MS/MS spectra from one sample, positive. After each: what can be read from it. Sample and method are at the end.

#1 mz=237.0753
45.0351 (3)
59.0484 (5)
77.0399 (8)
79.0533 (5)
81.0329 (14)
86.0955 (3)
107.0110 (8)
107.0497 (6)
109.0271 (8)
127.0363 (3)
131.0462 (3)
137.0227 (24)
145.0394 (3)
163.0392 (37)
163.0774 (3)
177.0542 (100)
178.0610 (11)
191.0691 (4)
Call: C12H13O5+; most likely C12H12O5 as [M+H]+. No structure assigned. (p = 0.95). tR 164 s.
Peaks:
- m/z 191.0691 C11H11O3+
- m/z 178.0610 C10H10O3+•
- m/z 177.0542 C10H9O3+
- m/z 163.0392 C9H7O3+
- m/z 137.0227 C7H5O3+
- m/z 109.0271 C6H5O2+
- m/z 107.0497 C7H7O+
- m/z 81.0329 C5H5O+
- m/z 79.0533 C6H7+
- m/z 59.0484 C3H7O+

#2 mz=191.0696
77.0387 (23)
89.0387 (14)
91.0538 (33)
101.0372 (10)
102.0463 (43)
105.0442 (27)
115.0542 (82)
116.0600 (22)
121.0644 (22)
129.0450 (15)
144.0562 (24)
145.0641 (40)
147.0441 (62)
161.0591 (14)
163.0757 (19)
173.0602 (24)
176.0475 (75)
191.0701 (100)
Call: The ion is C11H11O3+. (p = 1.00). tR 151 s.
Peaks:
- m/z 191.0701 C11H11O3+ (precursor)
- m/z 176.0475 C10H8O3+•
- m/z 173.0602 C11H9O2+
- m/z 163.0757 C10H11O2+
- m/z 161.0591 C10H9O2+
- m/z 147.0441 C9H7O2+
- m/z 145.0641 C10H9O+
- m/z 144.0562 C10H8O+•
- m/z 121.0644 C8H9O+
- m/z 115.0542 C9H7+
- m/z 102.0463 C8H6+•
- m/z 101.0372 C8H5+
- m/z 91.0538 C7H7+
- m/z 89.0387 C7H5+
- m/z 77.0387 C6H5+

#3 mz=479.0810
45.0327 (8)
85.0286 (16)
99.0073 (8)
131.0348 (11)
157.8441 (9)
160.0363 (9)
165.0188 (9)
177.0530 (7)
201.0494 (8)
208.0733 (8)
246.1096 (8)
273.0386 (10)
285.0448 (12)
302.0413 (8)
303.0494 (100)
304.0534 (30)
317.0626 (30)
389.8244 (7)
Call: [M+H]+ of C21H18O13: Quercetin-3-O-glucuronide, O=C(O)C1OC(Oc2c(-c3ccc(O)c(O)c3)oc3cc(O)cc(O)c3c2=O)C(O)C(O)C1O, or an isomer much like it. Likely class: Flavonoids. (p = 0.98). tR 152 s.
Peaks:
- m/z 317.0626 C16H13O7+
- m/z 303.0494 C15H11O7+
- m/z 273.0386 C14H9O6+
- m/z 177.0530 C10H9O3+
- m/z 165.0188 C8H5O4+
- m/z 99.0073 C4H3O3+
- m/z 85.0286 C4H5O2+
- m/z 45.0327 C2H5O+
Possible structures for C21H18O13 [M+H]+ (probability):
- Quercetin-3-O-glucuronide, O=C(O)C1OC(Oc2c(-c3ccc(O)c(O)c3)oc3cc(O)cc(O)c3c2=O)C(O)C(O)C1O: 0.46
- O=C(Oc1c(-c2ccc(O)c(O)c2)oc2cc(O)cc(O)c2c1=O)C(=O)C(O)C(O)C(O)CO: 0.11
- something else: 0.43

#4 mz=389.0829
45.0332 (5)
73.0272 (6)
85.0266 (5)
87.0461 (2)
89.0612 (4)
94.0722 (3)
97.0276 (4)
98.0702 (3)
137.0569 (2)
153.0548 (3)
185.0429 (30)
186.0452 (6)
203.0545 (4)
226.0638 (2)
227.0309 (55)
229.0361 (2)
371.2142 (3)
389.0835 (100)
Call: C17H18NaO9+; most likely C17H18O9 as [M+Na]+. No structure assigned. (p = 0.90). tR 153 s.
Peaks:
- m/z 389.0835 C17H18NaO9+ (precursor)
- m/z 227.0309 C11H8NaO4+
- m/z 203.0545 C8H11O6+
- m/z 153.0548 C8H9O3+
- m/z 137.0569 C6H10NaO2+
- m/z 97.0276 C5H5O2+
- m/z 85.0266 C2H6NaO2+
- m/z 73.0272 C3H5O2+
- m/z 45.0332 C2H5O+
Possible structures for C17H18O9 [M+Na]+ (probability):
- Psoralenoside, O=C(O)C=Cc1cc2ccoc2cc1OC1OC(CO)C(O)C(O)C1O: 0.18
- CC1=C(O)C(=O)c2c(OC3OC(CO)C(O)C(O)C3O)cccc2C1=O: 0.05
- something else: 0.77

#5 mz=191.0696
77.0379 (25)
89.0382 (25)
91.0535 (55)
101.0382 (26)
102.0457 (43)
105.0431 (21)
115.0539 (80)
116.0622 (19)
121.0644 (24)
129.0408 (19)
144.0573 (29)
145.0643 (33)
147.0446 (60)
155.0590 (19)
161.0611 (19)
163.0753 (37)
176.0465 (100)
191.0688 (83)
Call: The ion is C11H11O3+. (p = 1.00). tR 151 s.
Peaks:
- m/z 191.0688 C11H11O3+ (precursor)
- m/z 176.0465 C10H8O3+•
- m/z 163.0753 C10H11O2+
- m/z 147.0446 C9H7O2+
- m/z 145.0643 C10H9O+
- m/z 144.0573 C10H8O+•
- m/z 121.0644 C8H9O+
- m/z 116.0622 C9H8+•
- m/z 115.0539 C9H7+
- m/z 102.0457 C8H6+•
- m/z 101.0382 C8H5+
- m/z 91.0535 C7H7+
- m/z 89.0382 C7H5+
- m/z 77.0379 C6H5+

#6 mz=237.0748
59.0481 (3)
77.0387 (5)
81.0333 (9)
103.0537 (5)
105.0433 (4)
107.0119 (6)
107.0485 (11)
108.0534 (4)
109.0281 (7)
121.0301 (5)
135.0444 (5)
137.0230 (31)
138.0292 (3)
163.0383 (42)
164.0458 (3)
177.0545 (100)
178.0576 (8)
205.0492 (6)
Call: C12H13O5+; most likely C12H12O5 as [M+H]+. No structure assigned. (p = 0.97). tR 166 s.
Peaks:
- m/z 205.0492 C11H9O4+
- m/z 177.0545 C10H9O3+
- m/z 163.0383 C9H7O3+
- m/z 137.0230 C7H5O3+
- m/z 135.0444 C8H7O2+
- m/z 109.0281 C6H5O2+
- m/z 107.0485 C7H7O+
- m/z 103.0537 C8H7+
- m/z 81.0333 C5H5O+
- m/z 77.0387 C6H5+

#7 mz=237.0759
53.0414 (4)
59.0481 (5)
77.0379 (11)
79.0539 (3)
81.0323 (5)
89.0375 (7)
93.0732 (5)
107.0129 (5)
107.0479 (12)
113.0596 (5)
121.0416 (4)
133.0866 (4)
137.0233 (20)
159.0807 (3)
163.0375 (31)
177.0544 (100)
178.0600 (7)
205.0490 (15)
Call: C12H13O5+; most likely C12H12O5 as [M+H]+. No structure assigned. (p = 0.96). tR 163 s.
Peaks:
- m/z 205.0490 C11H9O4+
- m/z 177.0544 C10H9O3+
- m/z 163.0375 C9H7O3+
- m/z 137.0233 C7H5O3+
- m/z 113.0596 C6H9O2+
- m/z 107.0479 C7H7O+
- m/z 89.0375 C7H5+
- m/z 81.0323 C5H5O+
- m/z 77.0379 C6H5+
- m/z 59.0481 C3H7O+

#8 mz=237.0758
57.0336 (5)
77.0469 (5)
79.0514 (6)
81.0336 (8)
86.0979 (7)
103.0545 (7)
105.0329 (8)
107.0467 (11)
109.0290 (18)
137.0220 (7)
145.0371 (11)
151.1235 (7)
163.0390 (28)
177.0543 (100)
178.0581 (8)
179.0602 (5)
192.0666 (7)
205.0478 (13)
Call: C12H13O5+; most likely C12H12O5 as [M+H]+. No structure assigned. (p = 0.94). tR 163 s.
Peaks:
- m/z 205.0478 C11H9O4+
- m/z 177.0543 C10H9O3+
- m/z 163.0390 C9H7O3+
- m/z 137.0220 C7H5O3+
- m/z 109.0290 C6H5O2+
- m/z 105.0329 C7H5O+
- m/z 103.0545 C8H7+
- m/z 81.0336 C5H5O+
- m/z 57.0336 C3H5O+

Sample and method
Organism or sample type: Nepenthes x ventrata
Mass spectrometer: Bruker Daltonics maXis series
Method: diluted 1:10 injection, positive mode
Extract: non-polar (MTBE)
Time: 72 h
Treatment: untreated (no prey)
Material: pitcher tissue
Data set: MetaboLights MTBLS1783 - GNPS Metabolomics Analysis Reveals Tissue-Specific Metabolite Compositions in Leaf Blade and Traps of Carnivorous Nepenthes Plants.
